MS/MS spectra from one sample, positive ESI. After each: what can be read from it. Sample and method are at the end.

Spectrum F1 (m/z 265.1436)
"79.0544","9" C6H7+ (C9H14O4 lost);"93.0699","3" C7H9+ (C8H12O4 lost);"107.0492","57" C7H7O+ (C8H14O3 lost);"107.0856","3" C8H11+ (C7H10O4 lost);"119.0855","4" C9H11+ (C6H10O4 lost);"135.0803","3" C9H11O+ (C6H10O3 lost);"145.1010","7" C11H13+ (C4H8O4 lost);"149.0595","11" C9H9O2+ (C6H12O2 lost);"159.0442","11";"159.0798","5" C11H11O+ (C4H10O3 lost);"159.1170","9" C12H15+ (C3H6O4 lost);"163.1116","3";"173.0964","7" C12H13O+ (C3H8O3 lost);"177.0548","75" C10H9O3+ (C5H12O lost);"177.1279","6" C12H17O+ (C3H4O3 lost);"187.1120","18" C13H15O+ (C2H6O3 lost);"191.1063","7" C12H15O2+ (C3H6O2 lost);"205.1224","40" C13H17O2+ (C2H4O2 lost);"215.1068","12" C14H15O2+ (CH6O2 lost);"233.1173","37" C14H17O3+ (CH4O lost);"235.1324","6" C14H19O3+ (CH2O lost);"265.1435","100" C15H21O4+ (precursor)
Interpretation: Ion formula C15H21O4+; adduct and structure open. Estimated probability 1.00. tR 9.8 min.

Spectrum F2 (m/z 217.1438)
"79.0545","7" C6H7+ (C5H14O4 lost);"81.0701","18" C6H9+ (C5H12O4 lost);"93.0699","17" C7H9+ (C4H12O4 lost);"95.0855","9" C7H11+ (C4H10O4 lost);"97.0647","11" C6H9O+ (C5H12O3 lost);"97.1012","20" C7H13+ (C4H8O4 lost);"107.0855","11" C8H11+ (C3H10O4 lost);"111.1168","11" C8H15+ (C3H6O4 lost);"119.0859","6" C9H11+ (C2H10O4 lost);"121.1012","75" C9H13+ (C2H8O4 lost);"125.0962","8";"131.0855","12" C10H11+ (CH10O4 lost);"139.1117","100" C9H15O+ (C2H6O3 lost);"143.0856","5";"149.0962","21" C10H13O+ (CH8O3 lost);"157.1011","10";"167.1069","6" C10H15O2+ (CH6O2 lost);"171.1380","7" C10H19O2+ (CH2O2 lost);"185.1168","6" C10H17O3+ (CH4O lost);"199.1119","5";"203.1279","9" C10H19O4+ (CH2 lost);"217.1437","40" C11H21O4+ (precursor)
Interpretation: C11H20O4, [M+H]+: 10-Methoxy-10-oxodecanoic acid or an isomer (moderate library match). COC(=O)CCCCCCCCC(=O)O. (Hydroxy acids and derivatives). tR 9.8 min.

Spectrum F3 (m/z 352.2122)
"81.0701","17" C6H9+;"95.0857","22" C7H11+;"107.0856","15" C8H11+;"109.1011","16" C8H13+;"185.1324","14" C14H17+ (C5H13NO5 lost);"217.1237","15";"229.1586","25" C16H21O+ (C3H9NO4 lost);"231.1745","46" C16H23O+ (C3H7NO4 lost);"243.1745","31" C17H23O+ (C2H7NO4 lost);"257.1537","85" C17H21O2+ (C2H9NO3 lost);"259.1689","22" C17H23O2+ (C2H7NO3 lost);"261.1839","16" C17H25O2+ (C2H5NO3 lost);"271.1693","35" C18H23O2+ (CH7NO3 lost);"273.1850","15" C18H25O2+ (CH5NO3 lost);"275.1643","95" C17H23O3+ (C2H7NO2 lost);"285.1483","85" C18H21O3+ (CH9NO2 lost);"289.1797","14" C18H25O3+ (CH5NO2 lost);"303.1590","100" C18H23O4+ (CH7NO lost);"317.1743","33" C19H25O4+ (H2O + NH3 lost);"317.2107","15";"335.1846","41" C19H27O5+ (NH3 lost);"352.2162","20"
Interpretation: Ion C19H30NO5+, likely [M+NH4]+ of C19H26O5; structure open. Estimated probability 1.00. tR 9.9 min.

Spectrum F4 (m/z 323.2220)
"81.0700","16" C6H9+;"95.0492","13" C6H7O+;"95.0856","12" C7H11+;"107.0856","25" C8H11+;"109.1012","56" C8H13+;"123.0801","15" C8H11O+;"133.1013","28" C10H13+ (C9H18O4 lost);"137.0961","42" C9H13O+ (C10H18O3 lost);"145.1011","13" C11H13+ (C8H18O4 lost);"149.0957","12" C10H13O+ (C9H18O3 lost);"151.1117","31" C10H15O+ (C9H16O3 lost);"171.1168","16" C13H15+ (C6H16O4 lost);"179.1067","100" C11H15O2+ (C8H16O2 lost);"191.1058","14" C12H15O2+ (C7H16O2 lost);"227.1794","38" C17H23+ (C2H8O4 lost);"245.1543","14" C16H21O2+ (C3H10O2 lost);"245.1899","79" C17H25O+ (C2H6O3 lost);"263.1642","11" C16H23O3+ (C3H8O lost);"273.1845","69" C18H25O2+ (CH6O2 lost);"291.1596","11";"291.1947","63" C18H27O3+ (CH4O lost);"323.2190","15" C19H31O4+ (precursor)
Interpretation: Ion formula C19H31O4+; adduct and structure open. Estimated probability 0.99. tR 9.9 min.

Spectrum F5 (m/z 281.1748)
"95.0855","12" C7H11+ (C9H14O4 lost);"105.0337","18" C7H5O+ (C9H20O3 lost);"107.0855","10" C8H11+ (C8H14O4 lost);"119.0855","20" C9H11+ (C7H14O4 lost);"121.1013","11" C9H13+ (C7H12O4 lost);"133.1012","25" C10H13+ (C6H12O4 lost);"147.1169","33" C11H15+ (C5H10O4 lost);"157.1015","56";"161.0962","10" C11H13O+ (C5H12O3 lost);"161.1326","13" C12H17+ (C4H8O4 lost);"171.1170","20" C13H15+ (C3H10O4 lost);"173.0955","12";"175.1118","57" C12H15O+ (C4H10O3 lost);"189.1273","46" C13H17O+ (C3H8O3 lost);"199.1116","29" C14H15O+ (C2H10O3 lost);"207.1374","20" C13H19O2+ (C3H6O2 lost);"217.1225","100" C14H17O2+ (C2H8O2 lost);"221.1328","11";"221.1539","18" C14H21O2+ (C2H4O2 lost);"231.1386","15" C15H19O2+ (CH6O2 lost);"249.1489","38" C15H21O3+ (CH4O lost);"263.1061","10"
Interpretation: Ion formula C16H25O4+; adduct and structure open. Estimated probability 1.00. tR 9.9 min.

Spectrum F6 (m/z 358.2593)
"81.0702","4";"95.0492","10" C6H7O+;"107.0493","6" C7H7O+;"123.0805","6" C8H11O+;"131.0854","3";"133.0647","4" C9H9O+;"137.0962","100" C9H13O+;"145.1014","4";"149.0961","8" C10H13O+;"163.1123","5" C11H15O+ (C8H21NO4 lost);"189.1275","7" C13H17O+ (C6H19NO4 lost);"191.1068","25" C12H15O2+ (C7H21NO3 lost);"193.1227","11" C12H17O2+ (C7H19NO3 lost);"223.1330","17";"231.1747","18" C16H23O+ (C3H13NO4 lost);"253.1077","5";"273.1849","37" C18H25O2+ (CH11NO3 lost);"277.1425","6";"291.1598","6";"291.1949","57" C18H27O3+ (CH9NO2 lost);"309.2057","4" C18H29O4+ (CH7NO lost);"323.2216","24" C19H31O4+ (H2O + NH3 lost)
Interpretation: Ion C19H36NO5+, likely [M+NH4]+ of C19H32O5; structure open. Estimated probability 0.97. tR 9.9 min.

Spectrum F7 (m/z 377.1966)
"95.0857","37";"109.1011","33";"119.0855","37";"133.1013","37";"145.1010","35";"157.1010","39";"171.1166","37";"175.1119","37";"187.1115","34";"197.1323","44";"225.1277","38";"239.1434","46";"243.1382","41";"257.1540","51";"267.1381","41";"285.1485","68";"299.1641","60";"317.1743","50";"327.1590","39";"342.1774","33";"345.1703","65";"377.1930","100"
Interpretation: No confident match or formula. tR 9.9 min.

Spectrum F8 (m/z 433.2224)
"81.0701","19" C6H9+;"93.0700","25" C7H9+;"107.0857","21" C8H11+;"119.0855","18" C9H11+;"121.1010","32" C9H13+;"123.0805","20" C8H11O+;"133.1013","18" C10H13+;"135.0803","18" C9H11O+;"145.1014","21" C11H13+;"149.0961","18" C10H13O+;"157.1011","23" C12H13+;"161.0963","19" C11H13O+;"171.1168","25" C13H15+;"199.1121","17" C14H15O+;"243.1386","17" C16H19O2+ (C8H14O5 lost);"323.1646","20" C21H23O3+ (C3H10O4 lost);"337.2158","19" C23H29O2+ (CH4O5 lost);"341.1747","24" C21H25O4+ (C3H8O3 lost);"355.1891","21" C22H27O4+ (C2H6O3 lost);"373.2003","20" C22H29O5+ (C2H4O2 lost);"401.1915","31";"433.2227","100" C24H33O7+ (precursor)
Interpretation: Ion formula C24H33O7+; adduct and structure open. Estimated probability 0.99. tR 9.9 min.

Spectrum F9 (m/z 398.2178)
"113.0597","9" C6H9O2+;"141.0546","13" C7H9O3+;"143.0703","12" C7H11O3+;"189.0913","7" C12H13O2+;"207.1014","12" C12H15O3+ (C8H17NO4 lost);"221.1170","11" C13H17O3+ (C7H15NO4 lost);"225.1278","7";"229.1221","9";"243.1381","9";"253.1224","17" C17H17O2+ (C3H15NO5 lost);"271.1330","42" C17H19O3+ (C3H13NO4 lost);"281.1169","17" C18H17O3+ (C2H15NO4 lost);"299.1277","23" C18H19O4+ (C2H13NO3 lost);"303.1589","17" C18H23O4+ (C2H9NO3 lost);"303.1950","7" C19H27O3+ (CH5NO4 lost);"313.1431","11" C19H21O4+ (CH11NO3 lost);"331.1544","20" C19H23O5+ (CH9NO2 lost);"349.1690","8";"349.1983","8";"363.1801","100" C20H27O6+ (H2O + NH3 lost);"380.3158","14";"381.1868","8"
Interpretation: Ion C20H32NO7+, likely [M+NH4]+ of C20H28O7; structure open. Estimated probability 0.99. tR 9.9 min.

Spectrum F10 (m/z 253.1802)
"79.0544","17" C6H7+ (C9H18O3 lost);"81.0699","19" C6H9+ (C9H16O3 lost);"93.0700","18" C7H9+ (C8H16O3 lost);"95.0856","29" C7H11+ (C8H14O3 lost);"105.0698","9" C8H9+ (C7H16O3 lost);"109.0648","10" C7H9O+ (C8H16O2 lost);"119.0854","35" C9H11+ (C6H14O3 lost);"121.1014","19" C9H13+ (C6H12O3 lost);"133.1015","36" C10H13+ (C5H12O3 lost);"137.0959","20" C9H13O+ (C6H12O2 lost);"141.0545","53" C7H9O3+ (C8H16 lost);"161.0961","8";"161.1326","9" C12H17+ (C3H8O3 lost);"175.1117","9" C12H15O+ (C3H10O2 lost);"175.1486","30" C13H19+ (C2H6O3 lost);"179.1064","27" C11H15O2+ (C4H10O lost);"193.1218","9" C12H17O2+ (C3H8O lost);"197.1169","100" C11H17O3+ (C4H8 lost);"221.1170","33";"221.1532","32" C14H21O2+ (CH4O lost);"235.1320","9";"253.1796","29" C15H25O3+ (precursor)
Interpretation: Ion C15H25O3+, likely [M+H]+ of C15H24O3; structure open. Estimated probability 0.91. tR 9.9 min.

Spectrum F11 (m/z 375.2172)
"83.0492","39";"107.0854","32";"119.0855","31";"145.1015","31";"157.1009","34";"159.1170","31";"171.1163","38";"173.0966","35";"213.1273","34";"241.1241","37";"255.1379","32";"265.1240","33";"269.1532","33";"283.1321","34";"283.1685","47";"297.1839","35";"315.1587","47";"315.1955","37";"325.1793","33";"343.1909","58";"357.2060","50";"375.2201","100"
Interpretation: Unassigned. tR 10.0 min.

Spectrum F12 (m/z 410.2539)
"121.1010","8" C9H13+;"159.1169","18" C12H15+;"161.1325","10" C12H17+;"187.1121","5" C13H15O+;"199.1485","4" C15H19+;"201.1274","14" C14H17O+;"203.1429","6" C14H19O+;"205.1221","8" C13H17O2+;"213.1636","6" C16H21+ (C6H15NO6 lost);"219.1372","5" C14H19O2+ (C8H17NO4 lost);"229.1223","22";"235.1691","23" C15H23O2+ (C7H13NO4 lost);"241.1592","5";"247.1327","25" C15H19O3+ (C7H17NO3 lost);"269.1536","5";"273.1846","18" C18H25O2+ (C4H11NO4 lost);"283.1684","6" C19H23O2+ (C3H13NO4 lost);"301.1794","9" C19H25O3+ (C3H11NO3 lost);"315.1954","7" C20H27O3+ (C2H9NO3 lost);"343.1905","12" C21H27O4+ (CH9NO2 lost);"361.2012","100" C21H29O5+ (CH7NO lost);"375.2173","12" C22H31O5+ (H2O + NH3 lost)
Interpretation: Ion C22H36NO6+, likely [M+NH4]+ of C22H32O6; structure open. Estimated probability 1.00. tR 10.0 min.

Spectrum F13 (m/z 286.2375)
"81.0699","9" C6H9+;"83.0857","4" C6H11+;"93.0700","4";"95.0856","15" C7H11+ (C9H21NO3 lost);"97.0648","2";"97.1013","4" C7H13+ (C9H19NO3 lost);"107.0853","3";"109.1011","10" C8H13+ (C8H19NO3 lost);"121.1009","10" C9H13+ (C7H19NO3 lost);"135.1167","11" C10H15+ (C6H17NO3 lost);"152.1432","4" C10H18N+ (C6H14O3 lost);"184.1209","6";"191.1795","13" C14H23+ (C2H9NO3 lost);"201.1638","3";"208.2060","13" C14H26N+ (C2H6O3 lost);"209.1903","7" C14H25O+ (C2H7NO2 lost);"226.2166","4";"227.1999","4";"236.2015","6" C15H26NO+ (CH6O2 lost);"254.2113","100" C15H28NO2+ (CH4O lost)
Interpretation: Ion C16H32NO3+, likely [M+H]+ of C16H31NO3; structure open. Estimated probability 0.99. tR 10.0 min.

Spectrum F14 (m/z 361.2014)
"121.1012","31" C9H13+;"133.1011","30" C10H13+;"145.1012","24" C11H13+;"157.1013","21" C12H13+;"159.1167","37" C12H15+;"161.1324","25" C12H17+;"171.1168","26" C13H15+ (C8H14O5 lost);"199.1476","28" C15H19+ (C6H10O5 lost);"223.1482","27" C17H19+ (C4H10O5 lost);"229.1229","27" C15H17O2+ (C6H12O3 lost);"235.1694","28" C15H23O2+ (C6H6O3 lost);"241.1580","26" C17H21O+ (C4H8O4 lost);"247.1314","23" C15H19O3+ (C6H10O2 lost);"269.1535","37" C18H21O2+ (C3H8O3 lost);"273.1851","24" C18H25O2+ (C3H4O3 lost);"283.1692","46" C19H23O2+ (C2H6O3 lost);"287.1637","22" C18H23O3+ (C3H6O2 lost);"301.1794","41" C19H25O3+ (C2H4O2 lost);"311.1645","27" C20H23O3+ (CH6O2 lost);"329.1741","37" C20H25O4+ (CH4O lost);"343.1900","31" C21H27O4+ (H2O lost);"361.2012","100" C21H29O5+ (precursor)
Interpretation: Ion formula C21H29O5+; adduct and structure open. Estimated probability 1.00. tR 10.0 min.

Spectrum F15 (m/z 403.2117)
"93.0699","14" C7H9+;"107.0858","16" C8H11+;"119.0855","17" C9H11+;"121.1014","20" C9H13+;"133.1012","19" C10H13+;"145.1016","15" C11H13+;"157.1012","16" C12H13+;"159.0806","14" C11H11O+;"183.1164","14" C14H15+;"195.1171","16" C15H15+;"211.1113","16" C15H15O+ (C8H16O5 lost);"251.1429","14" C18H19O+ (C5H12O5 lost);"265.1581","17" C19H21O+ (C4H10O5 lost);"269.1530","14" C18H21O2+ (C5H10O4 lost);"283.1689","15" C19H23O2+ (C4H8O4 lost);"297.1844","14" C20H25O2+ (C3H6O4 lost);"311.1641","24" C20H23O3+ (C3H8O3 lost);"325.1794","21" C21H25O3+ (C2H6O3 lost);"325.2148","13" C22H29O2+ (CH2O4 lost);"343.1892","23" C21H27O4+ (C2H4O2 lost);"371.1851","25" C22H27O5+ (CH4O lost);"403.2108","100" C23H31O6+ (precursor)
Interpretation: Ion formula C23H31O6+; adduct and structure open. Estimated probability 0.99. tR 10.0 min.

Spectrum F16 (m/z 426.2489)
"85.1012","21" C6H13+;"89.0598","100" C4H9O2+;"95.0857","18" C7H11+;"107.0855","18" C8H11+;"119.0857","17" C9H11+;"133.0862","64" C6H13O3+;"133.1012","19" C10H13+;"243.1376","21";"257.1534","26";"267.1377","18";"271.1689","24";"283.1732","20";"299.1638","35" C19H23O3+ (C3H13NO4 lost);"303.1576","17";"317.1738","29" C19H25O4+ (C3H11NO3 lost);"331.1915","25" C20H27O4+ (C2H9NO3 lost);"345.1692","22" C20H25O5+ (C2H11NO2 lost);"349.2007","26" C20H29O5+ (C2H7NO2 lost);"359.1844","25" C21H27O5+ (CH9NO2 lost);"377.1959","41" C21H29O6+ (CH7NO lost);"409.2217","23" C22H33O7+ (NH3 lost);"409.3164","24"
Interpretation: Ion C22H36NO7+, likely [M+NH4]+ of C22H32O7; structure open. Estimated probability 0.94. tR 10.0 min.

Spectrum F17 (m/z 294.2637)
"85.1013","18" C6H13+;"87.0441","8" C4H7O2+;"89.0597","100";"107.0704","7" C4H11O3+ (C11H25NO lost);"115.0387","2";"115.1118","6" C7H15O+ (C8H21NO3 lost);"133.0858","27";"151.0965","97" C6H15O4+ (C9H21N lost);"173.1533","4";"215.2006","3";"248.2014","3";"277.2368","29" C15H33O4+ (NH3 lost)
Interpretation: Ion C15H36NO4+, likely [M+NH4]+ of C15H32O4; structure open. Class: Organooxygen compounds. Estimated probability 0.99. tR 10.0 min.
Ranked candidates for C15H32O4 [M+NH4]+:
2-[2-(2-nonoxyethoxy)ethoxy]ethanol, CCCCCCCCCOCCOCCOCCO (45%)
2-[2-[2-(7-methyloctoxy)ethoxy]ethoxy]ethanol, CC(C)CCCCCCOCCOCCOCCO (4%)
other (51%)

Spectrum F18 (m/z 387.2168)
"93.0698","19" C7H9+;"107.0856","23" C8H11+;"109.0649","57" C7H9O+;"123.0804","29" C8H11O+;"135.0804","17" C9H11O+;"145.1011","20" C11H13+;"157.1011","18" C12H13+;"171.1169","29" C13H15+;"173.0960","21" C12H13O+;"183.1170","19" C14H15+;"185.1322","18" C14H17+;"187.1122","25" C13H15O+;"197.1324","19" C15H17+ (C8H14O5 lost);"225.1277","19" C16H17O+ (C7H14O4 lost);"241.1592","20" C17H21O+ (C6H10O4 lost);"267.1742","27" C19H23O+ (C4H8O4 lost);"281.1902","30" C20H25O+ (C3H6O4 lost);"291.1737","17" C21H23O+ (C2H8O4 lost);"309.1845","38" C21H25O2+ (C2H6O3 lost);"341.2105","52" C22H29O3+ (CH2O2 lost);"355.1901","25" C22H27O4+ (CH4O lost);"387.2172","100" C23H31O5+ (precursor)
Interpretation: Ion formula C23H31O5+; adduct and structure open. Estimated probability 1.00. tR 10.0 min.

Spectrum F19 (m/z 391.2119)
"107.0853","23" C8H11+;"119.0854","28" C9H11+;"133.1011","23" C10H13+;"149.0233","100" C8H5O3+;"157.1012","19" C12H13+;"161.0963","24" C11H13O+;"171.1172","22" C13H15+;"185.0958","20" C13H13O+;"185.1327","20" C14H17+;"197.1323","27" C15H17+ (C7H14O6 lost);"211.1480","27" C16H19+ (C6H12O6 lost);"229.1228","20" C15H17O2+ (C7H14O4 lost);"253.1585","24" C18H21O+ (C4H10O5 lost);"271.1695","26" C18H23O2+ (C4H8O4 lost);"281.1534","22" C19H21O2+ (C3H10O4 lost);"299.1637","30" C19H23O3+ (C3H8O3 lost);"313.1790","42" C20H25O3+ (C2H6O3 lost);"327.1589","20" C20H23O4+ (C2H8O2 lost);"341.1745","24" C21H25O4+ (CH6O2 lost);"359.1837","44" C21H27O5+ (CH4O lost);"373.1994","22" C22H29O5+ (H2O lost);"391.2116","72" C22H31O6+ (precursor)
Interpretation: Ion formula C22H31O6+; adduct and structure open. Estimated probability 1.00. tR 10.1 min.

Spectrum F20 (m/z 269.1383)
"111.0440","9" C6H7O2+ (C8H14O3 lost);"115.0389","5" C5H7O3+ (C9H14O2 lost);"125.0232","4";"125.0595","2";"153.0546","13" C8H9O3+ (C6H12O2 lost);"153.0907","2";"157.0499","3";"163.1118","3";"181.0497","5" C9H9O4+ (C5H12O lost);"181.0860","9" C10H13O3+ (C4H8O2 lost);"181.1220","5" C11H17O2+ (C3H4O3 lost);"191.1066","8" C12H15O2+ (C2H6O3 lost);"209.1172","100" C12H17O3+ (C2H4O2 lost);"213.1120","12" C11H17O4+ (C3H4O lost);"219.1019","3";"237.1121","41" C13H17O4+ (CH4O lost);"251.1251","2"
Interpretation: Ion formula C14H21O5+; adduct and structure open. Estimated probability 1.00. tR 10.1 min.

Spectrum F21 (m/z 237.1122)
"83.0493","5" C5H7O+ (C8H10O3 lost);"93.0700","3";"107.0855","4";"111.0441","20" C6H7O2+ (C7H10O2 lost);"121.1012","5" C9H13+ (C4H4O4 lost);"125.0598","5" C7H9O2+ (C6H8O2 lost);"135.0441","4";"135.1168","3";"145.1014","4" C11H13+ (C2H4O4 lost);"149.0963","4";"153.0547","18" C8H9O3+ (C5H8O lost);"161.1323","4";"163.0391","3";"163.1119","7" C11H15O+ (C2H2O3 lost);"177.0911","4";"177.1271","3";"181.0494","8" C9H9O4+ (C4H8 lost);"181.1222","9" C11H17O2+ (C2O2 lost);"191.1067","15" C12H15O2+ (CH2O2 lost);"201.1635","3";"209.1173","100" C12H17O3+ (CO lost);"237.1110","16" C13H17O4+ (precursor)
Interpretation: Ion formula C13H17O4+; adduct and structure open. Estimated probability 0.99. tR 10.1 min.

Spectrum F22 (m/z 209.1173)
"81.0699","7" C6H9+ (C6H8O3 lost);"83.0494","14" C5H7O+ (C7H10O2 lost);"93.0698","11" C7H9+ (C5H8O3 lost);"95.0855","7" C7H11+ (C5H6O3 lost);"97.0645","7" C6H9O+ (C6H8O2 lost);"107.0852","9" C8H11+ (C4H6O3 lost);"109.1012","6" C8H13+ (C4H4O3 lost);"111.0441","23" C6H7O2+ (C6H10O lost);"117.9593","7";"121.1009","8" C9H13+ (C3H4O3 lost);"125.0596","19" C7H9O2+ (C5H8O lost);"133.1012","4" C10H13+ (C2H4O3 lost);"135.1168","12" C10H15+ (C2H2O3 lost);"149.0958","16" C10H13O+ (C2H4O2 lost);"149.1323","7";"150.0658","15";"150.1026","7";"153.0547","24" C8H9O3+ (C4H8 lost);"163.1116","11" C11H15O+ (CH2O2 lost);"181.1224","30" C11H17O2+ (CO lost);"191.1063","24" C12H15O2+ (H2O lost);"209.1168","100" C12H17O3+ (precursor)
Interpretation: Ion formula C12H17O3+; adduct and structure open. Estimated probability 1.00. tR 10.1 min.

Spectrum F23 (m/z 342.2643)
"79.0544","14" C6H7+;"81.0700","35" C6H9+;"83.0856","25" C6H11+;"93.0699","20" C7H9+;"95.0854","29" C7H11+;"97.1012","37" C7H13+;"107.0854","17" C8H11+;"109.1012","12" C8H13+;"121.1013","23" C9H13+;"125.0963","26" C8H13O+;"135.1167","12" C10H15+;"142.1228","21" C8H16NO+;"156.1384","11" C9H18NO+ (C10H18O3 lost);"158.1540","99" C9H20NO+ (C10H16O3 lost);"166.1226","20" C10H16NO+ (C9H20O3 lost);"264.2313","12" C17H30NO+ (C2H6O3 lost);"275.2002","25" C18H27O2+ (CH9NO2 lost);"292.2266","86" C18H30NO2+ (CH6O2 lost);"293.2110","11" C18H29O3+ (CH7NO lost);"310.2374","100" C18H32NO3+ (CH4O lost);"324.2525","13" C19H34NO3+ (H2O lost);"342.2639","65" C19H36NO4+ (precursor)
Interpretation: Ion formula C19H36NO4+; adduct and structure open. Estimated probability 0.99. tR 10.1 min.

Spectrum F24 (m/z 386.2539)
"87.0442","12" C4H7O2+;"95.0853","22" C7H11+;"107.0856","10" C8H11+;"121.0648","10" C8H9O+;"121.1015","20" C9H13+;"133.1012","11" C10H13+;"145.1007","10" C11H13+;"163.0754","9" C10H11O2+;"175.1117","10" C12H15O+;"177.1276","32" C12H17O+;"207.1016","43" C12H15O3+ (C8H21NO3 lost);"213.1642","12";"241.1586","19" C17H21O+ (C3H15NO5 lost);"259.1693","71" C17H23O2+ (C3H13NO4 lost);"277.1795","51" C17H25O3+ (C3H11NO3 lost);"287.1639","48" C18H23O3+ (C2H13NO3 lost);"291.1940","43" C18H27O3+ (C2H9NO3 lost);"305.1742","100" C18H25O4+ (C2H11NO2 lost);"323.1852","10" C18H27O5+ (C2H9NO lost);"337.2007","58" C19H29O5+ (CH7NO lost);"355.2119","74" C19H31O6+ (CH5N lost);"369.2080","10"
Interpretation: Ion C20H36NO6+, likely [M+NH4]+ of C20H32O6; structure open. Estimated probability 0.97. tR 10.1 min.

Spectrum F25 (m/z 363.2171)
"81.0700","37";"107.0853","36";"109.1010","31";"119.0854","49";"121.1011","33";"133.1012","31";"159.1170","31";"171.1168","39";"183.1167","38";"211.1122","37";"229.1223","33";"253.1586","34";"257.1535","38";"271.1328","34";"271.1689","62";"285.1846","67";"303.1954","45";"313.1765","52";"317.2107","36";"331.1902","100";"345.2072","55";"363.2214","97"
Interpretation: Unknown. tR 10.1 min.

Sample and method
Source given for the study: environmental samples
Acquired on: Q Exactive
Study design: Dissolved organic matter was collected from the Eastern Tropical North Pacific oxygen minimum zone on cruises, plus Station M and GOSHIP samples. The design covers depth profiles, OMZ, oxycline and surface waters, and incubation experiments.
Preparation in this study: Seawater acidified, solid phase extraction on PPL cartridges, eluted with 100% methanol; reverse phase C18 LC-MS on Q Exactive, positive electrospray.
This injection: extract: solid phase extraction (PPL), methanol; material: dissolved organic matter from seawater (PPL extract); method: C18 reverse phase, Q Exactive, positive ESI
Study: Lab ETNP 2017 and 2018
Repository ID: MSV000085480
